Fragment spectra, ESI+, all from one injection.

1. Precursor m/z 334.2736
57.070 / 2,
58.066 / 14 (C3H8N+),
69.070 / 2 (C5H9+),
81.034 / 2,
81.070 / 2 (C6H9+),
86.060 / 9 (C4H8NO+),
91.054 / 45 (C7H7+),
118.032 / 2,
146.026 / 2,
209.201 / 8,
227.200 / 2 (C14H27O2+),
242.211 / 23 (C14H28NO2+ (loss of C7H8)),
243.212 / 2,
272.258 / 2,
334.274 / 100 (C21H36NO2+ (precursor))
Call: Likely formula C21H36NO2 ([M]+, ion C21H36NO2+). Class: Benzene and substituted derivatives. Estimated probability 0.94. Observed at 4.7 min.
Ranked candidates for C21H36NO2 [M]+: 0.20 C[N+](C)(CCCCCCCCCCCC(=O)O)Cc1ccccc1 (in silico); 0.80 not listed

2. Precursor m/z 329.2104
81.070 / 9 (C6H9+),
89.060 / 18,
93.070 / 12 (C7H9+),
95.086 / 8 (C7H11+),
107.086 / 11 (C8H11+),
121.065 / 100 (C8H9O+),
133.086 / 8,
133.101 / 8,
135.081 / 18 (C9H11O+),
135.117 / 29 (C10H15+),
147.081 / 28 (C10H11O+),
147.117 / 11 (C11H15+),
149.133 / 18 (C11H17+),
173.096 / 30 (C12H13O+),
177.127 / 14 (C12H17O+),
239.142 / 11,
293.189 / 10,
311.200 / 15 (C21H27O2+ (loss of H2O))
Call: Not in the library, but it fragments like Boldenone (CC12C=CC(=O)C=C1CCC1C2CCC2(C)C(O)CCC12) offset by +42.0106 = +C2H2O. Ion C21H29O3+, neutral C21H28O3. Treat the relationship as a lead only. Observed at 4.8 min.

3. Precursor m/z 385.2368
107.086 / 19 (C8H11+),
121.065 / 100 (C8H9O+),
135.080 / 73 (C9H11O+),
145.101 / 19 (C11H13+),
147.080 / 64 (C10H11O+),
147.117 / 22 (C11H15+),
159.081 / 20 (C11H11O+),
161.096 / 23 (C11H13O+),
161.133 / 21 (C12H17+),
171.081 / 30 (C12H11O+),
173.096 / 58 (C12H13O+),
187.148 / 30 (C14H19+),
211.112 / 15 (C15H15O+),
225.128 / 25 (C16H17O+),
321.221 / 32 (C23H29O+ (loss of CH2O2 + H2O)),
331.205 / 24 (C24H27O+ (loss of 3 H2O)),
349.217 / 31 (C24H29O2+ (loss of 2 H2O)),
367.227 / 48 (C24H31O3+ (loss of H2O))
Call: Level 3: related to the [M+H-H2O]+ ion of prednisolone, CC12C=CC(=O)C=C1CCC1C2C(O)CC2(C)C1CCC2(O)C(=O)CO, with +C3H6 (+42.0470 Da). That gives C24H33O4+. The link is tentative. Observed at 4.9 min.

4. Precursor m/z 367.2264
107.086 / 17 (C8H11+),
121.065 / 100 (C8H9O+),
131.086 / 17 (C10H11+),
135.080 / 58 (C9H11O+),
145.101 / 19 (C11H13+),
147.080 / 64 (C10H11O+),
147.117 / 21 (C11H15+),
159.081 / 19 (C11H11O+),
161.096 / 21 (C11H13O+),
161.132 / 16 (C12H17+),
171.080 / 30 (C12H11O+),
173.096 / 65 (C12H13O+),
187.148 / 29 (C14H19+),
211.112 / 18 (C15H15O+),
225.127 / 21 (C16H17O+),
321.221 / 26 (C23H29O+ (loss of CH2O2)),
349.216 / 23 (C24H29O2+ (loss of H2O)),
367.227 / 59 (C24H31O3+ (precursor))
Call: The ion is C24H31O3+. Class: Steroids and steroid derivatives. Estimated probability 1.00. Co-elutes with scan 3, which gives this ion as a fragment: possibly formed in the source. Observed at 4.9 min.

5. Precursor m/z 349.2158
107.086 / 12 (C8H11+),
121.065 / 52 (C8H9O+),
135.080 / 100 (C9H11O+),
145.101 / 12 (C11H13+),
147.080 / 40 (C10H11O+),
159.080 / 11 (C11H11O+),
171.080 / 13 (C12H11O+),
171.117 / 12 (C13H15+),
173.096 / 21 (C12H13O+),
209.132 / 16 (C16H17+),
223.148 / 20 (C17H19+),
241.111 / 23,
241.158 / 13 (C17H21O+),
267.090 / 17,
285.100 / 48,
303.111 / 46,
331.205 / 49 (C24H27O+ (loss of H2O)),
349.217 / 82 (C24H29O2+ (precursor))
Call: The ion is C24H29O2+. Estimated probability 0.99. Observed at 4.9 min.

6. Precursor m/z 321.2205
81.070 / 13 (C6H9+),
105.070 / 24 (C8H9+),
119.086 / 24 (C9H11+),
121.065 / 62 (C8H9O+),
131.086 / 36 (C10H11+),
135.080 / 17 (C9H11O+),
145.101 / 30 (C11H13+),
147.080 / 46 (C10H11O+),
147.117 / 15 (C11H15+),
159.117 / 13 (C12H15+),
161.133 / 100 (C12H17+),
171.080 / 46 (C12H11O+),
173.096 / 32 (C12H13O+),
185.133 / 20 (C14H17+),
187.148 / 52 (C14H19+),
199.148 / 26 (C15H19+),
213.164 / 26 (C16H21+),
321.221 / 100 (C23H29O+ (precursor))
Call: Ion formula probably C23H29O+. Estimated probability 0.69. Co-elutes with scan 3, which gives this ion as a fragment: possibly formed in the source. Observed at 4.9 min.

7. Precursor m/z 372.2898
73.029 / 2 (C3H5O2+),
81.070 / 2 (C6H9+),
82.065 / 2 (C5H8N+),
89.060 / 10,
95.086 / 2 (C7H11+),
96.081 / 16 (C6H10N+),
105.070 / 1 (C8H9+),
107.085 / 1 (C8H11+),
108.081 / 19 (C7H10N+),
109.101 / 1 (C8H13+),
119.086 / 1 (C9H11+),
122.096 / 2 (C8H12N+),
133.086 / 5,
133.101 / 2,
249.048 / 3,
327.201 / 1,
355.194 / 1,
372.290 / 100 (C24H38NO2+ (precursor))
Call: Likely formula C24H37NO2 ([M+H]+, ion C24H38NO2+). Class: Steroids and steroid derivatives. Estimated probability 0.93. Observed at 4.9 min.

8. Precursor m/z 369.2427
81.070 / 15,
93.070 / 7,
95.086 / 28 (C7H11+),
107.086 / 8 (C8H11+),
109.101 / 6 (C8H13+),
121.065 / 33 (C8H9O+),
135.117 / 8 (C10H15+),
147.080 / 100 (C10H11O+),
149.133 / 10 (C11H17+),
159.081 / 14 (C11H11O+),
161.096 / 11 (C11H13O+),
173.096 / 62 (C12H13O+),
173.132 / 6,
187.112 / 10 (C13H15O+),
209.154 / 15,
235.169 / 9,
333.221 / 8,
351.232 / 6
Call: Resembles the [M+H-H2O]+ spectrum of a known compound (CC(CCCO)C1CCC2C3C(O)CC4=CC(=O)C=CC4(C)C3CCC12C, m/z 355.2632); the precursor differs by +O -H2. That gives C24H33O3+. The formula is firmer than the structure. Observed at 5.0 min.

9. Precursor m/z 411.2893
81.070 / 91 (C6H9+),
93.070 / 26 (C7H9+),
95.086 / 52 (C7H11+),
107.085 / 30 (C8H11+),
109.101 / 99 (C8H13+),
121.065 / 83 (C8H9O+),
121.101 / 44 (C9H13+),
135.081 / 41 (C9H11O+),
135.117 / 25 (C10H15+),
147.080 / 100 (C10H11O+),
159.080 / 34 (C11H11O+),
159.117 / 23 (C12H15+),
161.096 / 57 (C11H13O+),
171.080 / 28 (C12H11O+),
173.096 / 60 (C12H13O+),
175.112 / 23 (C12H15O+),
225.128 / 36 (C16H17O+),
393.278 / 48 (C27H37O2+ (loss of H2O))
Call: The ion is C27H39O3+. Class: Steroids and steroid derivatives. Estimated probability 1.00. Observed at 5.0 min.

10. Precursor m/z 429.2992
81.070 / 80 (C6H9+),
95.086 / 75 (C7H11+),
97.065 / 53 (C6H9O+),
107.086 / 44 (C8H11+),
109.065 / 47 (C7H9O+),
109.101 / 72 (C8H13+),
121.065 / 86 (C8H9O+),
121.101 / 44 (C9H13+),
135.080 / 34 (C9H11O+),
147.080 / 100 (C10H11O+),
161.096 / 48 (C11H13O+),
173.096 / 74 (C12H13O+),
225.128 / 34 (C16H17O+),
323.237 / 37 (C23H31O+),
355.227 / 71 (C23H31O3+ (loss of C4H10O)),
369.242 / 43 (C24H33O3+ (loss of C3H8O)),
393.278 / 44 (C27H37O2+ (loss of 2 H2O)),
401.130 / 43
Call: The ion is C27H41O4+. Class: Steroids and steroid derivatives. Estimated probability 1.00. Observed at 5.0 min.

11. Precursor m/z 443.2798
73.029 / 8 (C3H5O2+),
81.070 / 10 (C6H9+),
89.060 / 15,
95.086 / 7 (C7H11+),
99.044 / 12 (C5H7O2+),
107.070 / 13 (C4H11O3+),
143.034 / 26 (C6H7O4+),
145.049 / 24 (C6H9O4+),
157.101 / 8 (C12H13+),
225.007 / 28,
251.179 / 100 (C19H23+),
252.184 / 13,
265.159 / 8 (C19H21O+),
269.190 / 63 (C19H25O+),
270.197 / 11,
375.169 / 7,
398.184 / 13,
415.145 / 6
Call: The ion is C27H39O5+. Estimated probability 1.00. Observed at 5.1 min.

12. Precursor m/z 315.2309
81.070 / 13 (C6H9+),
84.960 / 6,
85.065 / 4 (C5H9O+),
93.070 / 10 (C7H9+),
95.085 / 20 (C7H11+),
107.085 / 12 (C8H11+),
109.101 / 6 (C8H13+),
121.065 / 54 (C8H9O+),
121.101 / 11 (C9H13+),
133.065 / 4 (C9H9O+),
135.080 / 6 (C9H11O+),
135.117 / 7 (C10H15+),
137.132 / 7 (C10H17+),
147.080 / 5 (C10H11O+),
149.132 / 4 (C11H17+),
163.148 / 27 (C12H19+),
179.143 / 100 (C12H19O+),
269.071 / 8
Call: Likely formula C21H30O2 ([M+H]+, ion C21H31O2+). Class: Steroids and steroid derivatives. Estimated probability 0.92. Observed at 5.2 min.
Ranked candidates for C21H30O2 [M+H]+: 0.11 CCC1(O)CCC2C3CCC4=CC(=O)C=CC4(C)C3CCC21C; 0.06 17beta-Hydroxy-7alpha,17-dimethylandrosta-1,4-dien-3-one, CC1CC2=CC(=O)C=CC2(C)C2CCC3(C)C(CCC3(C)O)C12; 0.83 not listed

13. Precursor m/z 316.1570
57.070 / 18 (C4H9+),
67.055 / 15 (C5H7+),
81.070 / 30 (C6H9+),
93.070 / 31 (C7H9+),
95.085 / 21 (C7H11+),
107.085 / 25 (C8H11+),
109.101 / 34 (C8H13+),
121.101 / 26 (C9H13+),
122.027 / 41 (C3H8NO2S+),
132.011 / 67 (C4H6NO2S+),
135.117 / 23 (C10H15+),
149.132 / 64 (C11H17+),
159.117 / 21 (C12H15+),
177.127 / 71 (C12H17O+),
179.143 / 45 (C12H19O+),
270.152 / 20 (C14H24NO2S+ (loss of CH2O2)),
298.146 / 16 (C15H24NO3S+ (loss of H2O)),
316.157 / 100 (C15H26NO4S+ (precursor))
Call: The ion is C15H26NO4S+. Estimated probability 0.99. Observed at 5.2 min.

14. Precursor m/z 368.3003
57.070 / 22 (C4H9+),
69.070 / 5 (C5H9+),
71.086 / 39 (C5H11+),
73.065 / 4,
89.060 / 100 (C4H9O2+),
98.984 / 3,
133.086 / 50,
147.080 / 4,
151.096 / 3,
157.158 / 5 (C10H21O+),
177.112 / 8 (C8H17O4+),
201.185 / 8 (C12H25O2+),
239.149 / 13 (C10H23O6+),
351.274 / 25 (C18H39O6+ (loss of NH3))
Call: Likely formula C18H38O6 ([M+NH4]+, ion C18H42NO6+). Class: Organooxygen compounds. Estimated probability 1.00. Observed at 5.4 min.
Ranked candidates for C18H38O6 [M+NH4]+: 0.29 3,6,9,12,15-Pentaoxatricosan-1-ol, CCCCCCCCOCCOCCOCCOCCOCCO; 0.11 CCC(C)CCCCOCCOCCOCCOCCOCCO; 0.60 not listed

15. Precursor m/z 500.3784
57.070 / 22 (C4H9+),
70.065 / 26,
71.086 / 33 (C5H11+),
86.096 / 40,
87.044 / 8 (C4H7O2+),
89.060 / 100 (C4H9O2+),
98.975 / 11,
112.087 / 12,
117.091 / 8 (C6H13O2+),
119.086 / 10 (C9H11+),
133.086 / 48,
143.002 / 19,
161.012 / 11,
177.112 / 15 (C8H17O4+),
185.012 / 8,
201.185 / 8 (C12H25O2+),
419.115 / 12,
437.127 / 22
Call: The ion is C24H54NO9+. Estimated probability 0.99. Observed at 5.4 min.

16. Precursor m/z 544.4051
57.070 / 25 (C4H9+),
69.070 / 3,
71.086 / 38 (C5H11+),
73.065 / 8 (C4H9O+),
87.044 / 7 (C4H7O2+),
89.060 / 100 (C4H9O2+),
113.132 / 4,
117.091 / 8 (C6H13O2+),
119.086 / 4 (C9H11+),
130.086 / 10,
133.086 / 42,
157.158 / 5 (C10H21O+),
177.112 / 13 (C8H17O4+),
201.185 / 7 (C12H25O2+),
245.211 / 4,
447.348 / 5
Call: The ion is C26H58NO10+. Class: Organooxygen compounds. Estimated probability 1.00. Observed at 5.4 min.

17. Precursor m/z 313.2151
81.070 / 4 (C6H9+),
93.070 / 3 (C7H9+),
95.085 / 5 (C7H11+),
105.070 / 3 (C8H9+),
121.065 / 100 (C8H9O+),
121.101 / 3 (C9H13+),
122.068 / 3,
135.080 / 7 (C9H11O+),
135.117 / 9 (C10H15+),
147.080 / 12 (C10H11O+),
147.117 / 3 (C11H15+),
161.096 / 8 (C11H13O+),
161.133 / 9 (C12H17+),
173.096 / 7 (C12H13O+),
179.143 / 5,
187.148 / 3 (C14H19+),
295.205 / 11 (C21H27O+ (loss of H2O)),
313.214 / 8 (C21H29O2+ (precursor))
Call: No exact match. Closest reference: 17alpha-Ethinylestradiol-3-methylether, C#CC1(O)CCC2C3CCc4cc(OC)ccc4C3CCC21C ([M+H]+ 311.2006), shifted by +2.0157 (+H2). So [M+H]+ of C21H28O2. Likely change: two more hydrogens (a reduced form). The scaffold is a hypothesis. Observed at 5.5 min.

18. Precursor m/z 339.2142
57.070 / 3 (C4H9+),
67.055 / 11 (C5H7+),
69.070 / 6 (C5H9+),
81.070 / 31 (C6H9+),
83.086 / 3 (C6H11+),
89.060 / 3,
95.086 / 39 (C7H11+),
109.101 / 14 (C8H13+),
113.096 / 7 (C7H13O+),
123.117 / 12 (C9H15+),
137.132 / 23 (C10H17+),
141.128 / 3 (C9H17O+),
171.138 / 9 (C10H19O2+),
197.190 / 6 (C13H25O+),
279.156 / 15 (C14H24NaO4+ (loss of C3H8O)),
279.193 / 24 (C15H28NaO3+ (loss of C2H4O2)),
283.115 / 17,
339.215 / 100 (C17H32NaO5+ (precursor))
Call: Likely formula C17H32O5 ([M+Na]+, ion C17H32NaO5+). Estimated probability 0.94. Observed at 5.6 min.

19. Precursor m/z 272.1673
57.070 / 10 (C4H9+),
78.037 / 11 (C2H8NS+),
81.070 / 12 (C6H9+),
88.022 / 30 (C3H6NS+),
88.076 / 16 (C4H10NO+),
93.070 / 12 (C7H9+),
95.085 / 15 (C7H11+),
107.085 / 8 (C8H11+),
109.101 / 21 (C8H13+),
135.117 / 9 (C10H15+),
149.132 / 39 (C11H17+),
159.117 / 9 (C12H15+),
177.127 / 44 (C12H17O+ (loss of C2H9NOS)),
195.138 / 15 (C12H19O2+ (loss of C2H7NS)),
212.238 / 8,
254.157 / 25 (C14H24NOS+ (loss of H2O)),
254.248 / 9,
272.167 / 100 (C14H26NO2S+ (precursor))
Call: The ion is C14H26NO2S+. Estimated probability 0.96. Observed at 5.6 min.

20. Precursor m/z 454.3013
57.070 / 9 (C4H9+),
81.070 / 4,
89.060 / 5 (C4H9O2+),
91.054 / 4 (C7H7+),
95.085 / 4,
117.055 / 4,
119.086 / 7 (C9H11+),
171.138 / 100 (C10H19O2+),
172.141 / 5,
199.169 / 21 (C12H23O2+),
371.163 / 18,
372.166 / 15,
408.177 / 6,
409.154 / 16,
419.178 / 5,
420.662 / 4,
430.200 / 16,
431.206 / 10
Call: Likely formula C21H40O9 ([M+NH4]+, ion C21H44NO9+). Estimated probability 0.96. Observed at 5.7 min.
Ranked candidates for C21H40O9 [M+NH4]+: 0.13 CCCCCCCC(=O)OCCOCCOCCOCCOCCOCCC(=O)O; 0.06 CCCCC(CC)C(=O)OCCOCCOCCOCCOCCOCCC(=O)O; 0.04 CCCCCCCC(=O)OCCOCCOCCOCCOCCOCC(=O)OC; 0.77 not listed

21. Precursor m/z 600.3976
57.070 / 6 (C4H9+),
71.049 / 3,
71.086 / 4 (C5H11+),
87.044 / 63 (C4H7O2+),
89.060 / 12 (C4H9O2+),
133.086 / 6,
171.138 / 100 (C10H19O2+),
172.141 / 5
Call: Likely formula C28H54O12 ([M+NH4]+, ion C28H58NO12+). Class: Fatty Acyls. Estimated probability 0.93. Observed at 5.7 min.
Ranked candidates for C28H54O12 [M+NH4]+: 0.10 CCCCCCCC(=O)OCCOCCOCCOCCOCCOCCOCCOCCOCCOC(C)=O; 0.09 CCCCCCCC(=O)OCCOCCOCCOCCOCCOCCOCCOCCOCCC(=O)OC; 0.05 CCCCC(CC)C(=O)OCCOCCOCCOCCOCCOCCOCCOCCOCCOC(C)=O; 0.76 not listed

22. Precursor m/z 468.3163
89.060 / 4,
103.039 / 6 (C4H7O3+),
199.169 / 100 (C12H23O2+),
200.172 / 6,
326.277 / 7
Call: Likely formula C22H42O9 ([M+NH4]+, ion C22H46NO9+). Estimated probability 0.96. Observed at 5.9 min.
Ranked candidates for C22H42O9 [M+NH4]+: 0.50 CCCCCCCCCC(=O)OCCOCCOCCOCCOCCOCC(=O)O; 0.50 not listed

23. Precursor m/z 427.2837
67.054 / 11 (C5H7+),
85.065 / 43 (C5H9O+),
95.085 / 9 (C7H11+),
107.085 / 12 (C8H11+),
109.101 / 10 (C8H13+),
113.060 / 29 (C6H9O2+),
121.065 / 100 (C8H9O+),
133.101 / 29,
135.080 / 22 (C9H11O+),
147.080 / 18 (C10H11O+),
147.117 / 18 (C11H15+),
159.117 / 16 (C12H15+),
163.148 / 17 (C12H19+),
171.080 / 17 (C12H11O+),
173.096 / 22 (C12H13O+),
267.174 / 83 (C19H23O+),
409.273 / 24 (C27H37O3+ (loss of H2O)),
427.284 / 8 (C27H39O4+ (precursor))
Call: Likely formula C27H38O4 ([M+H]+, ion C27H39O4+). Class: Steroids and steroid derivatives. Estimated probability 0.95. Observed at 5.9 min.

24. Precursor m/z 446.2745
67.054 / 18 (C5H7+),
81.070 / 38 (C6H9+),
93.070 / 29 (C7H9+),
95.085 / 55 (C7H11+),
105.070 / 18 (C8H9+),
107.085 / 39 (C8H11+),
109.101 / 42 (C8H13+),
119.086 / 38 (C9H11+),
121.101 / 26 (C9H13+),
133.101 / 48,
135.117 / 27 (C10H15+),
147.117 / 34 (C11H15+),
149.132 / 31 (C11H17+),
189.163 / 100 (C14H21+),
213.163 / 17 (C16H21+),
231.174 / 28 (C16H23O+),
249.185 / 85 (C16H25O2+),
309.205 / 16 (C18H29O4+)
Call: Likely formula C22H36O8 ([M+NH4]+, ion C22H40NO8+). Estimated probability 0.99. Observed at 6.0 min.

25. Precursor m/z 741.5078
81.070 / 4,
95.085 / 4 (C7H11+),
109.101 / 3,
121.065 / 100 (C8H9O+),
135.080 / 9 (C9H11O+),
135.117 / 4,
147.080 / 17 (C10H11O+),
161.096 / 9 (C11H13O+),
173.096 / 6 (C12H13O+),
175.112 / 3,
201.163 / 9 (C15H21+),
219.174 / 9 (C15H23O+),
237.185 / 5 (C15H25O2+),
249.185 / 6 (C16H25O2+),
335.236 / 16 (C24H31O+),
353.247 / 17 (C24H33O2+),
371.258 / 20 (C24H35O3+),
385.178 / 4
Call: The ion is C48H69O6+. Class: Steroids and steroid derivatives. Estimated probability 0.99. Observed at 6.1 min.
Ranked candidates for C24H34O3 [2M+H]+: 0.30 3-Oxochola-1,4-dien-24-oic Acid, CC(CCC(=O)O)C1CCC2C3CCC4=CC(=O)C=CC4(C)C3CCC12C; 0.70 not listed

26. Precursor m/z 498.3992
57.070 / 31 (C4H9+),
59.050 / 82 (C3H7O+),
71.086 / 31 (C5H11+),
73.065 / 8 (C4H9O+),
85.101 / 35 (C6H13+),
87.044 / 17 (C4H7O2+),
89.060 / 100 (C4H9O2+),
103.039 / 82 (C4H7O3+),
103.075 / 15 (C5H11O2+),
115.112 / 11 (C7H15O+),
117.091 / 12 (C6H13O2+),
131.070 / 6 (C6H11O3+),
133.086 / 50,
147.065 / 8 (C6H11O4+),
173.154 / 16 (C10H21O2+),
177.112 / 13 (C8H17O4+),
229.216 / 8 (C14H29O2+),
447.347 / 6
Call: Likely formula C25H52O8 ([M+NH4]+, ion C25H56NO8+). Estimated probability 0.98. Observed at 6.2 min.
Ranked candidates for C25H52O8 [M+NH4]+: 0.43 CCCCCCCCCCCOCCOCCOCCOCCOCCOCCOCCO; 0.04 CCCCCCCCCCOCC(C)OCCOCCOCCOCCOCCOCCO; 0.53 not listed

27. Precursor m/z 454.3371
57.070 / 21 (C4H9+),
59.050 / 24 (C3H7O+),
71.086 / 26 (C5H11+),
73.065 / 5 (C4H9O+),
85.101 / 28 (C6H13+),
87.044 / 16 (C4H7O2+),
89.060 / 56 (C4H9O2+),
103.039 / 100 (C4H7O3+),
103.075 / 29 (C5H11O2+),
131.070 / 7 (C6H11O3+),
133.086 / 15,
147.065 / 10 (C6H11O4+),
147.101 / 22 (C7H15O3+),
177.112 / 6 (C8H17O4+),
199.169 / 5 (C12H23O2+),
229.216 / 10 (C14H29O2+),
297.154 / 6 (C12H25O8+),
313.273 / 6 (C19H37O3+)
Call: Likely formula C22H44O8 ([M+NH4]+, ion C22H48NO8+). Estimated probability 0.97. Observed at 6.2 min.
Ranked candidates for C22H44O8 [M+NH4]+: 0.24 CCCCCCCCCCOCCOCCOCCOCCOCCOCC(=O)O; 0.76 not listed

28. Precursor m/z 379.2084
57.070 / 16 (C4H9+),
71.086 / 14 (C5H11+),
81.070 / 11 (C6H9+),
83.010 / 9 (C2H4NaO2+),
85.101 / 16 (C6H13+),
89.060 / 52 (C4H9O2+),
93.070 / 13 (C7H9+),
95.085 / 13 (C7H11+),
107.085 / 21 (C8H11+),
109.101 / 8 (C8H13+),
121.101 / 25 (C9H13+),
133.086 / 20,
135.117 / 14 (C10H15+),
177.164 / 83 (C13H21+),
213.185 / 93 (C13H25O2+),
259.166 / 62 (C15H24NaO2+),
319.188 / 100 (C17H28NaO4+ (loss of C2H4O2)),
379.207 / 58 (C19H32NaO6+ (precursor))
Call: Likely formula C19H32O6 ([M+Na]+, ion C19H32NaO6+). Estimated probability 0.93. Observed at 6.2 min.

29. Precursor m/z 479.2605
62.060 / 5,
67.055 / 5 (C5H7+),
69.070 / 8 (C5H9+),
71.086 / 5 (C5H11+),
81.070 / 11 (C6H9+),
89.060 / 13 (C4H9O2+),
93.070 / 6 (C7H9+),
95.085 / 11 (C7H11+),
107.085 / 5 (C8H11+),
109.101 / 7 (C8H13+),
121.101 / 6 (C9H13+),
133.086 / 7,
165.091 / 16 (C10H13O2+),
339.289 / 20 (C21H39O3+),
359.219 / 31 (C20H32NaO4+),
419.240 / 45 (C22H36NaO6+ (loss of C2H4O2)),
420.243 / 5,
479.260 / 100 (C24H40NaO8+ (precursor))
Call: Likely formula C24H40O8 ([M+Na]+, ion C24H40NaO8+). Estimated probability 0.97. Observed at 6.3 min.

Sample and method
Sample origin: Homo sapiens
Mass spectrometer: Q Exactive
Study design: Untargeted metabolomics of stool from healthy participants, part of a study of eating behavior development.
Material: stool
Method: C18 RP-UHPLC, Q Exactive, positive mode
Extract: ethanol-water (9:1)
Clinical group: healthy
Dataset: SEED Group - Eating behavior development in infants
Tags: Metabolomics
MassIVE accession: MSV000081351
